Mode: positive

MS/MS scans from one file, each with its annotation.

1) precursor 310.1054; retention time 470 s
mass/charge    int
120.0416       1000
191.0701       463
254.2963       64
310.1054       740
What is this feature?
Ion formula C16H17NNaO4+; adduct and structure open.
Chance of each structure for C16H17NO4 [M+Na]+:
- Noroxymorphone, O=C1CCC2(O)C3Cc4ccc(O)c5c4C2(CCN3)C1O5, p=0.14
- other, p=0.86

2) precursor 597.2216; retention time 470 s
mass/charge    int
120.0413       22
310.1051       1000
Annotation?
C32H34N2NaO8+; most likely C16H17NO4 as [2M+Na]+. No structure assigned. Class: Cinnamic acids and derivatives. This ion alone may not settle the call.

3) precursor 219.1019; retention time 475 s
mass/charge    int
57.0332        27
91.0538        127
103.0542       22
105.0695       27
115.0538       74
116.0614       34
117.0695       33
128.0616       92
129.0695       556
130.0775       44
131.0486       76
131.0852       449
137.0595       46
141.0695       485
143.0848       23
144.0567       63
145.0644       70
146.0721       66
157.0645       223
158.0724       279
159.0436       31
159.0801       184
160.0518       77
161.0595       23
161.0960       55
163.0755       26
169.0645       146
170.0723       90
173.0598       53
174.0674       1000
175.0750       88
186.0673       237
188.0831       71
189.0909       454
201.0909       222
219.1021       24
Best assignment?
Ion formula C13H15O3+; adduct and structure open.
